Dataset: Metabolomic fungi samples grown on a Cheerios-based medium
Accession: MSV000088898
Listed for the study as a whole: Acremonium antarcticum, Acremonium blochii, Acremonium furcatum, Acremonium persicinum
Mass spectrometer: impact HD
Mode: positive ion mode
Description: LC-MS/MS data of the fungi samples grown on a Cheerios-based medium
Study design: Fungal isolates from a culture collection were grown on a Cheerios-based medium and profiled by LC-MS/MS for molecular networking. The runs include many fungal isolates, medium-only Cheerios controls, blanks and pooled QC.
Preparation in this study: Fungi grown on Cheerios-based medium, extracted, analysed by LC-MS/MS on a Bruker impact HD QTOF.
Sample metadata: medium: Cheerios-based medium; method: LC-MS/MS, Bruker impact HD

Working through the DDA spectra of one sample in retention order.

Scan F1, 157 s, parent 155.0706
155.071 100 precursor
81.071 27 C6H9+
109.065 17 C7H9O+
83.013 12 C4H3O2+
79.055 10 C6H7+
127.076 5 C7H11O2+
101.023 5 C4H5O3+
105.045 5
99.083 4
110.066 3
80.058 3
91.054 2 C7H7+
95.049 2 C6H7O+
77.039 2 C6H5+
84.017 1
97.063 1
111.046 1
99.048 1
82.074 1
153.054 1
125.060 1
107.050 1
C8H11O3+; most likely C8H10O3 as [M+H]+. No structure assigned. Likely class: Pyrans.
Chance of each structure for C8H10O3 [M+H]+: 4-hydroxy-3,5,6-trimethyl-2H-pyran-2-one, Cc1oc(=O)c(C)c(O)c1C (0.30); 3-hydroxy-2,5,6-trimethylpyran-4-one, Cc1oc(C)c(O)c(=O)c1C (0.06); Marilactone, CCc1cc(O)c(C)c(=O)o1 (0.04); not listed (0.60)

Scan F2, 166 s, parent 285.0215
108.045 100 C6H6NO+
156.012 72 C6H6NO2S+ (piece *S(=O)(=O)c1ccc(N)cc1)
92.050 70 C6H6N+ (piece *c1ccc(N)cc1)
130.016 8 C4H5ClN3+ (piece *Nc1ccc(Cl)nn1)
110.061 6 C6H8NO+
143.118 5
65.040 5
132.014 4
120.055 4 C6H6N3+
157.014 4
80.050 4 C5H6N+
93.053 3
158.008 3
[M+H]+ of Sulfachloropyridazine (C10H9ClN4O2S); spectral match. Nc1ccc(S(=O)(=O)Nc2ccc(Cl)nn2)cc1. (Benzenoids / Benzene and substituted derivatives)

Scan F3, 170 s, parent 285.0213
92.050 100 C6H6N+ (piece *c1ccc(N)cc1)
156.012 95 C6H6NO2S+ (piece *S(=O)(=O)c1ccc(N)cc1)
108.044 90 C6H6NO+
130.018 14 C4H5ClN3+ (piece *Nc1ccc(Cl)nn1)
109.048 14
123.078 8
110.062 7 C6H8NO+
132.014 7
158.007 7
93.054 6
65.039 5 C5H5+
120.055 5 C6H6N3+
193.033 5
165.090 5
93.074 4
167.070 4
81.070 3
109.068 3
115.077 3
143.078 3
149.007 3
C10H9ClN4O2S, seen as [M+H]+. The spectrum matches Sulfachloropyridazine, Nc1ccc(S(=O)(=O)Nc2ccc(Cl)nn2)cc1 (MSI level 2). Class: Benzene and substituted derivatives.

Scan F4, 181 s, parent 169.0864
169.087 100 precursor
123.080 15 C8H11O+
95.087 8 C7H11+
126.068 7
154.063 6
109.065 5 C7H9O+
105.068 4
81.071 4 C6H9+
79.058 4
83.013 4 C4H3O2+
95.052 3
124.088 3
C9H13O3+; most likely C9H12O3 as [M+H]+. No structure assigned.
Chance of each structure for C9H12O3 [M+H]+: CCc1oc(=O)c(C)c(O)c1C (0.26); Germicidin D, Cc1c(O)cc(C(C)C)oc1=O (0.07); 2-ethyl-5-hydroxy-3,6-dimethylpyran-4-one, CCc1oc(C)c(O)c(=O)c1C (0.05); 3,6-diethyl-4-hydroxypyran-2-one, CCc1cc(O)c(CC)c(=O)o1 (0.03); 2-(hydroxymethyl)-5-propan-2-ylpyran-4-one, CC(C)c1coc(CO)cc1=O (0.03); not listed (0.56)

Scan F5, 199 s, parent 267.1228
155.070 100 C8H11O3+
125.023 88 C6H5O3+
211.097 73 C11H15O4+
125.060 26 C7H9O2+
153.055 18 C8H9O3+
113.060 11 C6H9O2+
212.100 10
156.073 8
83.013 8 C4H3O2+
109.064 8 C7H9O+
137.060 8
181.052 8
97.066 7 C6H9O+
154.062 6
69.035 6 C4H5O+
126.026 6
123.079 5
97.029 3
209.080 3
C14H19O5+; most likely C14H18O5 as [M+H]+. No structure assigned. Likely class: Pyrans.
Chance of each structure for C14H18O5 [M+H]+: CCC(=O)C(C)C(=O)C(C)c1cc(O)c(C)c(=O)o1 (in silico) (0.20); not listed (0.80)

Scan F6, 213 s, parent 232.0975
232.098 100 precursor
120.044 72 C7H6NO+
125.060 23 C7H9O2+
217.075 23
93.035 13 C6H5O+
139.063 10
121.045 9
108.044 6 C6H6NO+
110.037 5
111.046 5 C6H7O2+
113.060 5 C6H9O2+
122.063 5
160.075 4
138.054 4
160.039 4 C9H6NO2+
109.053 4
218.079 4
140.069 3
95.013 3 C5H3O2+
92.048 3
186.092 3 C12H12NO+
129.072 3
C13H14NO3+; most likely C13H13NO3 as [M+H]+. No structure assigned.

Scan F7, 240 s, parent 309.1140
231.081 100 C17H11O+
259.076 77 C18H11O2+
183.045 70 C12H7O2+
277.087 40 C18H13O3+
184.052 34
155.049 22 C11H7O+
258.068 20
249.092 19 C17H13O2+
232.084 15
260.081 14
203.087 14 C16H11+
221.096 8 C16H13O+
247.077 8 C17H11O2+
202.079 7
199.041 6 C12H7O3+
219.083 6 C16H11O+
278.089 5
294.090 5
185.055 4
156.052 4
234.068 4
276.078 4
C19H17O4+; most likely C19H16O4 as [M+H]+. No structure assigned. Likely class: Benzene and substituted derivatives.

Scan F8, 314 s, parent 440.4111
340.323 100 C21H42NO2+
283.265 68 C18H35O2+
440.411 56 precursor
341.325 22
284.267 18
300.291 17 C18H38NO2+
123.042 14
102.092 14 C5H12NO+
123.117 10 C9H15+
193.085 7
209.080 7
123.079 7
301.296 6
237.112 6
111.082 4 C7H11O+
251.122 4
255.123 4
181.081 4
368.211 4
266.142 3
84.082 3
283.230 3
C27H54NO3+; most likely C27H53NO3 as [M+H]+. No structure assigned. Likely class: Fatty Acyls.
Chance of each structure for C27H53NO3 [M+H]+: CCCCCCCCCCCCCCCC(=O)OCCN1C(C)(C)CC(O)CC1(C)C (in silico) (0.21); not listed (0.79)

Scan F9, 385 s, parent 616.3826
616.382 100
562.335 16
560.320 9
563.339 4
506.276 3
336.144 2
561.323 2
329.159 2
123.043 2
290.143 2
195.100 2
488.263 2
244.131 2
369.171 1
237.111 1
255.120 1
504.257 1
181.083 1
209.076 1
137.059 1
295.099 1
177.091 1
Unknown.

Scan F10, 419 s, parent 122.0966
122.097 100 precursor
106.067 31 C7H8N+
120.081 25
107.072 22
105.044 9
77.039 7 C6H5+
80.049 4 C5H6N+
79.055 4 C6H7+
104.048 3
108.076 3
106.046 2
C8H12N+; most likely C8H11N as [M+H]+. No structure assigned. Likely class: Pyridines and derivatives.
Chance of each structure for C8H11N [M+H]+: 2,4,6-Trimethylpyridine, Cc1cc(C)nc(C)c1 (0.38); 2,3,6-trimethylpyridine, Cc1ccc(C)c(C)n1 (0.04); not listed (0.58)

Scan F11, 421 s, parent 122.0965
122.097 100 precursor
106.066 29 C7H8N+
107.072 19
79.055 19 C6H7+
120.081 16
105.045 6
108.077 4
77.039 4 C6H5+
95.049 3
66.047 3
91.042 2
94.065 2 C6H8N+
C8H12N+; most likely C8H11N as [M+H]+. No structure assigned. Likely class: Pyridines and derivatives.
Chance of each structure for C8H11N [M+H]+: 2,4,6-Trimethylpyridine, Cc1cc(C)nc(C)c1 (0.38); 2,3,6-trimethylpyridine, Cc1ccc(C)c(C)n1 (0.04); not listed (0.58)

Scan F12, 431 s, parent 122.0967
122.097 100 precursor
106.065 34 C7H8N+
107.072 20
79.055 12 C6H7+
120.081 11
105.045 9
92.051 5 C6H6N+
95.047 5
80.049 3 C5H6N+
81.071 3 C6H9+
77.040 2 C6H5+
108.074 2
81.058 2
C8H12N+; most likely C8H11N as [M+H]+. No structure assigned. Likely class: Pyridines and derivatives.
Chance of each structure for C8H11N [M+H]+: 2,4,6-Trimethylpyridine, Cc1cc(C)nc(C)c1 (0.38); 2,3,6-trimethylpyridine, Cc1ccc(C)c(C)n1 (0.04); not listed (0.58)

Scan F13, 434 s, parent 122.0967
122.096 100 precursor
107.072 31
106.065 24 C7H8N+
79.055 13 C6H7+
105.045 9
120.083 6
77.039 5 C6H5+
95.050 3
81.070 3 C6H9+
80.060 3
108.075 2
Composition C8H12N+; not identified further. Likely class: Pyridines and derivatives.

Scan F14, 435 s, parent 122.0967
122.096 100 precursor
106.065 29 C7H8N+
120.081 18
107.073 14
79.056 11 C6H7+
77.039 8 C6H5+
105.045 7
81.070 7 C6H9+
95.052 3
108.077 2
92.050 2 C6H6N+
80.056 2
Composition C8H12N+; not identified further.

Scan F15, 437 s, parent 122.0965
122.096 100 precursor
106.066 26 C7H8N+
107.074 22
79.055 18 C6H7+
120.081 15
105.044 11
92.049 4 C6H6N+
80.051 4
81.071 4 C6H9+
77.040 2 C6H5+
95.047 2
108.073 2
Composition C8H12N+; not identified further. Likely class: Pyridines and derivatives.

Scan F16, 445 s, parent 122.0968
122.097 100 precursor
106.065 28 C7H8N+
79.055 15 C6H7+
107.073 15
120.082 12
105.045 7
95.050 4
81.070 3 C6H9+
77.041 3
92.048 2
78.034 2 C5H4N+
C8H12N+; most likely C8H11N as [M+H]+. No structure assigned.
Chance of each structure for C8H11N [M+H]+: 2,4,6-Trimethylpyridine, Cc1cc(C)nc(C)c1 (0.21); 3,5-Xylidine, Cc1cc(C)cc(N)c1 (0.04); 2,3-Xylidine, Cc1cccc(N)c1C (0.03); 2,4-Dimethylaniline, Cc1ccc(N)c(C)c1 (0.03); not listed (0.69)

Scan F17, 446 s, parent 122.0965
122.096 100 precursor
106.065 27 C7H8N+
107.072 24
79.055 14 C6H7+
120.080 11
105.045 7
95.050 3
77.037 3
81.071 3 C6H9+
108.078 3
80.051 2 C5H6N+
C8H12N+; most likely C8H11N as [M+H]+. No structure assigned. Likely class: Pyridines and derivatives.
Chance of each structure for C8H11N [M+H]+: 2,4,6-Trimethylpyridine, Cc1cc(C)nc(C)c1 (0.38); 2,3,6-trimethylpyridine, Cc1ccc(C)c(C)n1 (0.04); not listed (0.58)

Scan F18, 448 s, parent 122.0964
122.096 100 precursor
106.065 33 C7H8N+
107.073 28
79.054 19 C6H7+
105.045 10
120.081 8
78.040 3
80.057 3
95.049 3
81.071 3
77.040 3 C6H5+
110.063 2
95.067 2
C8H12N+; most likely C8H11N as [M+H]+. No structure assigned. Likely class: Pyridines and derivatives.
Chance of each structure for C8H11N [M+H]+: 2,4,6-Trimethylpyridine, Cc1cc(C)nc(C)c1 (0.38); 2,3,6-trimethylpyridine, Cc1ccc(C)c(C)n1 (0.04); not listed (0.58)

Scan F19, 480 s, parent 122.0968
122.096 100 precursor
106.066 41 C7H8N+
107.074 28
79.055 17 C6H7+
105.045 9
77.039 8 C6H5+
120.080 6
95.050 4
C8H12N+; most likely C8H11N as [M+H]+. No structure assigned. Likely class: Pyridines and derivatives.
Chance of each structure for C8H11N [M+H]+: 2,4,6-Trimethylpyridine, Cc1cc(C)nc(C)c1 (0.38); 2,3,6-trimethylpyridine, Cc1ccc(C)c(C)n1 (0.04); not listed (0.58)

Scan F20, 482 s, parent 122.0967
122.097 100 precursor
106.066 19 C7H8N+
107.072 15
120.081 15
105.047 14
79.055 13 C6H7+
77.039 4 C6H5+
81.068 3
94.066 3 C6H8N+
95.051 3
108.076 2
80.056 2
Composition C8H12N+; not identified further.

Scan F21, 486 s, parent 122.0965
122.096 100 precursor
107.072 26
106.065 22 C7H8N+
79.054 20 C6H7+
95.050 6
105.044 5
120.082 5
77.039 3 C6H5+
92.047 3
108.077 2
Composition C8H12N+; not identified further. Likely class: Pyridines and derivatives.

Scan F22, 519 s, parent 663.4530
495.265 100 C30H40O4P+
551.328 60 C34H48O4P+
439.204 37 C26H32O4P+
496.273 30
607.391 27 C38H56O4P+
552.333 26
663.455 19 precursor
608.394 11
440.204 10
383.140 7 C22H24O4P+
197.079 7
553.334 6
209.078 6
123.041 6
255.121 6
181.084 5
137.054 5
497.275 5
307.153 5
661.349 5
251.129 4
329.159 4
Tentative: Tris(2,4-di-tert-butylphenyl)phosphate (C42H63O4P, [M+H]+), CC(C)(C)c1ccc(OP(=O)(Oc2ccc(C(C)(C)C)cc2C(C)(C)C)Oc2ccc(C(C)(C)C)cc2C(C)(C)C)c(C(C)(C)C)c1, or a close isomer. Class: Organic acids and derivatives / Organic phosphoric acids and derivatives.

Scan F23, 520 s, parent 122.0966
122.097 100 precursor
107.072 17
106.065 13 C7H8N+
79.055 13 C6H7+
120.080 12
105.044 10
81.071 6 C6H9+
80.053 4
108.079 2
77.040 2 C6H5+
Composition C8H12N+; not identified further.

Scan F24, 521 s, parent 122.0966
122.096 100 precursor
107.073 22
106.066 19 C7H8N+
79.055 15 C6H7+
120.081 12
77.039 9 C6H5+
105.043 6
81.069 5 C6H9+
95.050 3
92.050 3 C6H6N+
C8H12N+; most likely C8H11N as [M+H]+. No structure assigned.
Chance of each structure for C8H11N [M+H]+: 2,4,6-Trimethylpyridine, Cc1cc(C)nc(C)c1 (0.21); 3,5-Xylidine, Cc1cc(C)cc(N)c1 (0.04); 2,3-Xylidine, Cc1cccc(N)c1C (0.03); 2,4-Dimethylaniline, Cc1ccc(N)c(C)c1 (0.03); not listed (0.69)

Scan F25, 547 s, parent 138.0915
138.091 100 precursor
121.088 32
94.065 17 C6H8N+
108.081 14 C7H10N+
95.073 9
136.112 8
106.064 7 C7H8N+
122.092 7
105.044 6
123.068 6
96.080 5 C6H10N+
120.082 4 C8H10N+
79.055 3 C6H7+
110.064 2
110.094 2
C8H12NO+; most likely C8H11NO as [M+H]+. No structure assigned.

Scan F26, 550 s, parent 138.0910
138.091 100 precursor
121.088 30
94.067 14 C6H8N+
95.073 12
106.065 11 C7H8N+
108.081 11 C7H10N+
120.081 9 C8H10N+
105.043 9
136.075 9
123.065 7
109.087 5
96.079 4
95.048 4
136.110 4
67.056 3 C5H7+
122.093 3
110.094 3
C8H12NO+; most likely C8H11NO as [M+H]+. No structure assigned.

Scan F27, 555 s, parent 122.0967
122.096 100 precursor
79.054 21 C6H7+
106.066 19 C7H8N+
107.072 19
120.081 9
80.060 3
77.041 2
93.070 2 C7H9+
120.042 2
C8H12N+; most likely C8H11N as [M+H]+. No structure assigned. Likely class: Pyridines and derivatives.
Chance of each structure for C8H11N [M+H]+: 2,4,6-Trimethylpyridine, Cc1cc(C)nc(C)c1 (0.38); 2,3,6-trimethylpyridine, Cc1ccc(C)c(C)n1 (0.04); not listed (0.58)

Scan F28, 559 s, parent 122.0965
122.096 100 precursor
107.072 24
106.066 24 C7H8N+
79.055 20 C6H7+
120.082 15
105.044 9
101.951 7
77.041 5
C8H12N+; most likely C8H11N as [M+H]+. No structure assigned. Likely class: Pyridines and derivatives.
Chance of each structure for C8H11N [M+H]+: 2,4,6-Trimethylpyridine, Cc1cc(C)nc(C)c1 (0.38); 2,3,6-trimethylpyridine, Cc1ccc(C)c(C)n1 (0.04); not listed (0.58)
